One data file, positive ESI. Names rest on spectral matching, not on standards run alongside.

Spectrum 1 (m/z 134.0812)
m=59.0503 h=2.2;
m=70.0662 h=35.6 "C4H8N+ loss of CH2O2 + H2O";
m=72.0455 h=7.5 "C3H6NO+ loss of C2H6O2";
m=73.0658 h=4.8;
m=88.0224 h=2.2;
m=88.0766 h=75.6 "C4H10NO+ loss of CH2O2";
m=106.0662 h=7.9;
m=106.0871 h=100.0 "C4H12NO2+ loss of CO";
m=116.0713 h=67.0 "C5H10NO2+ loss of H2O";
m=117.0744 h=2.4;
m=134.0816 h=11.6 "C5H12NO3+ (precursor)"
Interpretation: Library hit: N,N-Bis(2-hydroxyethyl)formamide; C5H11NO3; [M+H]+; O=CN(CCO)CCO. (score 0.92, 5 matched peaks). RT 2.6 min.

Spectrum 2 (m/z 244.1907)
m=81.0707 h=2.2 "C6H9+";
m=95.0863 h=2.2 "C7H11+";
m=163.1488 h=7.2 "C12H19+ loss of CH7NO3";
m=173.1328 h=2.7 "C13H17+ loss of H9NO3";
m=180.1749 h=10.1 "C12H22N+ loss of CH2O2 + H2O";
m=181.1585 h=4.4 "C12H21O+ loss of CH5NO2";
m=198.1862 h=3.5 "C12H24NO+ loss of CH2O2";
m=208.1704 h=2.8;
m=226.1808 h=100.0 "C13H24NO2+ loss of H2O";
m=227.1841 h=10.3
Interpretation: Putatively N-Undecanoylglycine (C13H25NO3, [M+H]+): CCCCCCCCCCC(=O)NCC(=O)O Branching and double-bond position are not determined by this spectrum. Class: Organic acids and derivatives / Carboxylic acids and derivatives. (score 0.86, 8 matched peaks). RT 2.1 min.

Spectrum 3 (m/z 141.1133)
m=58.0662 h=5.3 "C3H8N+ loss of C3H5N3";
m=71.0614 h=4.3 "C3H7N2+ loss of C3H6N2";
m=85.0769 h=25.2 "C4H9N2+ loss of C2H4N2";
m=98.0720 h=14.3 "C4H8N3+ loss of C2H5N";
m=112.0876 h=50.1 "C5H10N3+ loss of CH3N";
m=113.0912 h=2.4;
m=141.1139 h=100.0 "C6H13N4+ (precursor)"
Interpretation: C6H12N4, seen as [M+H]+. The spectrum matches Methenamine, C1N2CN3CN1CN(C2)C3 (MSI level 2). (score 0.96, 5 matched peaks). RT 0.4 min.

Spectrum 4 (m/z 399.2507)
m=55.0553 h=9.3 "C4H7+";
m=57.0710 h=29.4 "C4H9+";
m=71.0865 h=5.9;
m=83.0865 h=19.0 "C6H11+";
m=101.0969 h=33.4 "C6H13O+";
m=125.0007 h=4.3;
m=129.0552 h=7.3;
m=143.0108 h=9.3 "C2H8O5P+";
m=147.0661 h=5.8;
m=199.0736 h=100.0 "C6H16O5P+";
m=255.1970 h=4.3;
m=299.1625 h=99.6 "C12H28O6P+";
m=300.1665 h=7.7;
m=399.2521 h=95.4 "C18H40O7P+ (precursor)"
Interpretation: C18H39O7P, seen as [M+H]+. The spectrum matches Tri(butoxyethyl)phosphate, CCCCOCCOP(=O)(OCCOCCCC)OCCOCCCC (MSI level 2). Class: Organic acids and derivatives / Organic phosphoric acids and derivatives. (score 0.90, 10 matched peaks). RT 1.2 min.

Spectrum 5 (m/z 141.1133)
m=58.0663 h=6.3 "C3H8N+ loss of C3H5N3";
m=71.0614 h=3.8 "C3H7N2+ loss of C3H6N2";
m=85.0769 h=26.9 "C4H9N2+ loss of C2H4N2";
m=98.0721 h=14.7 "C4H8N3+ loss of C2H5N";
m=112.0876 h=50.8 "C5H10N3+ loss of CH3N";
m=113.0913 h=2.3;
m=141.1139 h=100.0 "C6H13N4+ (precursor)"
Interpretation: Level 2: Methenamine | C6H12N4 | [M+H]+ | N12CN3CN(C1)CN(C3)C2. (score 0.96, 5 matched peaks). RT 0.0 min.

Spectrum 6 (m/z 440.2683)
m=57.0710 h=37.1 "C4H9+ (piece *CCCC)";
m=71.0865 h=81.7 "C5H11+";
m=99.0085 h=6.8 "C4H3O3+";
m=101.0240 h=3.5 "C4H5O3+";
m=113.1330 h=14.4;
m=117.0190 h=2.3 "C4H5O4+";
m=180.9806 h=31.6 "C4H5O6S+";
m=198.9912 h=100.0 "C4H7O7S+";
m=311.1159 h=9.4;
m=423.2420 h=9.2
Interpretation: C20H38O7S, seen as [M+NH4]+. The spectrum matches Docusate, CCCCC(CC)COC(=O)CC(C(=O)OCC(CC)CCCC)S(=O)(=O)O (MSI level 2). Compound class: Lipids and lipid-like molecules > Fatty Acyls. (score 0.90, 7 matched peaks). RT 1.1 min.

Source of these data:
Instrument: Q Exactive
Preparation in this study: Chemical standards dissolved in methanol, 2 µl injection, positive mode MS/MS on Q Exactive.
This injection: material: chemical standards of root exudate compounds; extract: methanol; run type: standard; method: positive mode MS/MS, Q Exactive, 2 µl injection
Data set: Library of exudate compounds
